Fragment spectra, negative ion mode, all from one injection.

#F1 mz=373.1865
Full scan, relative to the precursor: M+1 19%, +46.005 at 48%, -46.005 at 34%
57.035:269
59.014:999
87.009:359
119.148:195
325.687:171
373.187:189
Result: Peaks explained: 87.009 C3H3O3-, 59.014 C2H3O2-, 57.035 C3H5O-. Tentative composition C18H29O8-. Retention time: 5.6 min. CE 30.

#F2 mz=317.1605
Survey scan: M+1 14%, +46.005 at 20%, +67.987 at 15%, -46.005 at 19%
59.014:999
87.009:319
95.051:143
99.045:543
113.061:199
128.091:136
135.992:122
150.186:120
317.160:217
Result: Peaks explained: 99.045 C5H7O2-, 59.014 C2H3O2-. Ion formula C15H25O7-; adduct and structure open. Retention time: 5.5 min. CE 30.

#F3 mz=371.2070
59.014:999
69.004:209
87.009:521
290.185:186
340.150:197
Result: Main product ions: 87.009 C3H3O3-, 59.014 C2H3O2-. Ion formula C19H31O7-; adduct and structure open. Retention time: 5.5 min. CE 30.

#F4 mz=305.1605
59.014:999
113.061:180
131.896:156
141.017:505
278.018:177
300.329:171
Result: Ion formula C14H25O7-; adduct and structure open. This ion alone may not settle the call. Retention time: 5.6 min. CE 30.

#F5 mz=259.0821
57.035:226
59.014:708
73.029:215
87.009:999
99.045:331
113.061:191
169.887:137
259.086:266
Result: Fragment formulas: 99.045 C5H7O2-, 87.009 C3H3O3-, 59.014 C2H3O2-, 57.035 C3H5O-. Ion formula C11H15O7-; adduct and structure open. Retention time: 5.6 min. CE 30.

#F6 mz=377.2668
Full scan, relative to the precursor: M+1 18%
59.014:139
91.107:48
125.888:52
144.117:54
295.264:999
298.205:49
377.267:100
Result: Ion formula C21H38NaO4-; adduct and structure open. This ion alone may not settle the call. Retention time: 5.6 min. CE 30.

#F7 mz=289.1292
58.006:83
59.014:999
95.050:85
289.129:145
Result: Ion formula C13H21O7-; adduct and structure open. Retention time: 5.5 min. CE 30.

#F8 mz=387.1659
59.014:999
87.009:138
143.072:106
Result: Fragment formulas: 87.009 C3H3O3-, 59.014 C2H3O2-. Ion formula C18H27O9-; adduct and structure open. Retention time: 5.5 min. CE 30.

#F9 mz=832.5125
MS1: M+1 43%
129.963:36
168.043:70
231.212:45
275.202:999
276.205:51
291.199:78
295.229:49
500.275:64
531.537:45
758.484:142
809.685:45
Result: Peaks explained: 275.202 C18H27O2-, 231.212 C17H27-, 168.043 C4H11NO4P-. Likely formula C44H72NO8P ([M+CH3COO]-, ion C46H75NO10P-). Likely class: Glycerophospholipids. Retention time: 5.6 min. CE 30.

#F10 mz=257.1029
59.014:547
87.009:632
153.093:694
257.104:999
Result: Peaks explained: 153.093 C9H13O2-, 87.009 C3H3O3-. Ion formula C12H17O6-; adduct and structure open. Retention time: 5.6 min. CE 30.

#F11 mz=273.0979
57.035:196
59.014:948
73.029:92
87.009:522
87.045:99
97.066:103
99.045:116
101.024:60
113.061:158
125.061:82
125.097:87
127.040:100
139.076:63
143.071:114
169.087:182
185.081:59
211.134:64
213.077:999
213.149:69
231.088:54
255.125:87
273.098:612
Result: Main product ions: 213.077 C10H13O5-, 59.014 C2H3O2-. Ion formula C12H17O7-; adduct and structure open. Retention time: 5.5 min. CE 30.

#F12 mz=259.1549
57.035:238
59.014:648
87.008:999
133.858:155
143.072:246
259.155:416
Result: Peaks explained: 143.072 C7H11O3-, 87.008 C3H3O3-, 59.014 C2H3O2-. Ion formula C13H23O5-; adduct and structure open. Retention time: 5.5 min. CE 30.

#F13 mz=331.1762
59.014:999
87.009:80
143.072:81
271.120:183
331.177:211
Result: Fragments: 143.072 C7H11O3-, 59.014 C2H3O2-. Ion formula C16H27O7-; adduct and structure open. Retention time: 5.5 min. CE 30.

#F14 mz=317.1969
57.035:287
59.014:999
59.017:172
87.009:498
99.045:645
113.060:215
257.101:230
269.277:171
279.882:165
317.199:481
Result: Assigned ions: 99.045 C5H7O2-, 59.014 C2H3O2-. Ion formula C16H29O6-; adduct and structure open. Retention time: 5.5 min. CE 30.

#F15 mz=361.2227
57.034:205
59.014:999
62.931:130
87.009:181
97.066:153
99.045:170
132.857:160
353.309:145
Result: Main product ions: 87.009 C3H3O3-, 59.014 C2H3O2-, 57.034 C3H5O-. Ion formula C18H33O7-; adduct and structure open. Retention time: 5.6 min. CE 30.

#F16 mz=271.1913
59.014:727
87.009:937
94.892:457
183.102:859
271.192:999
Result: Fragments: 183.102 C10H15O3-, 87.009 C3H3O3-. Ion formula C15H27O4-; adduct and structure open. Retention time: 5.6 min. CE 30.

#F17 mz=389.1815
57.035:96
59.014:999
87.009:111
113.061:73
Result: Main product ions: 113.061 C6H9O2-, 87.009 C3H3O3-, 59.014 C2H3O2-, 57.035 C3H5O-. Ion formula C18H29O9-; adduct and structure open. Retention time: 5.6 min. CE 30.

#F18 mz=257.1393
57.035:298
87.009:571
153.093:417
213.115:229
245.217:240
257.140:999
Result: Ion formula C13H21O5-; adduct and structure open. Retention time: 5.5 min. CE 30.

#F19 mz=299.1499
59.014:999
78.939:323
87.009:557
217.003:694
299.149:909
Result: Ion formula C15H23O6-; adduct and structure open. This ion alone may not settle the call. Retention time: 5.5 min. CE 30.

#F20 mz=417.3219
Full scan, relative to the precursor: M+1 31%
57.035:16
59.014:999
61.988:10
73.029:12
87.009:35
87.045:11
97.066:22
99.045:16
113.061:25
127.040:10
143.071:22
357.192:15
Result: Ion formula C23H45O6-; adduct and structure open. Retention time: 5.5 min. CE 30.

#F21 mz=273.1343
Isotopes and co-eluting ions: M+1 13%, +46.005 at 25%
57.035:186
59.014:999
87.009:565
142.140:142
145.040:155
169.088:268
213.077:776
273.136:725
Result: Main product ions: 213.077 C10H13O5-, 169.088 C9H13O3-, 87.009 C3H3O3-, 59.014 C2H3O2-. Ion formula C13H21O6-; adduct and structure open. Retention time: 5.5 min. CE 30.

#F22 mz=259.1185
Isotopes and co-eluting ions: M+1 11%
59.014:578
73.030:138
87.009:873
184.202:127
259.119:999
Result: Fragments: 87.009 C3H3O3-, 73.030 C3H5O2-, 59.014 C2H3O2-. Ion formula C12H19O6-; adduct and structure open. Retention time: 5.6 min. CE 30.

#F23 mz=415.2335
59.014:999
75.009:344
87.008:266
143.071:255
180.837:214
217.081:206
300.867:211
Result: Main product ions: 143.071 C7H11O3-, 87.008 C3H3O3-, 75.009 C2H3O3-, 59.014 C2H3O2-. Ion formula C21H35O8-; adduct and structure open. Retention time: 5.5 min. CE 30.

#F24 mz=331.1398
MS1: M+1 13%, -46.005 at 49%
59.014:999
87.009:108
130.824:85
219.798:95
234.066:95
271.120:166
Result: Fragments: 87.009 C3H3O3-, 59.014 C2H3O2-. Ion formula C15H23O8-; adduct and structure open. Retention time: 5.5 min. CE 30.

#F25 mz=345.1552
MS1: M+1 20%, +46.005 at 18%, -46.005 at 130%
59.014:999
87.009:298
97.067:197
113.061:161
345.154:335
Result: Peaks explained: 113.061 C6H9O2-, 97.067 C6H9O-, 87.009 C3H3O3-, 59.014 C2H3O2-. Ion formula C16H25O8-; adduct and structure open. Retention time: 5.5 min. CE 30.

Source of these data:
Sample origin: Caenorhabditis elegans
Acquired on: Thermo Orbitrap ID-X Tribrid
Medium: NGM plates with OP50, 51 mM NaCl
Material: whole worms (day 1 adults)
Genotype: wild type
Time: day 1 adult
Method: negative mode lipidomics, C18
Sample: sample source: C.Elegans tissue
Study: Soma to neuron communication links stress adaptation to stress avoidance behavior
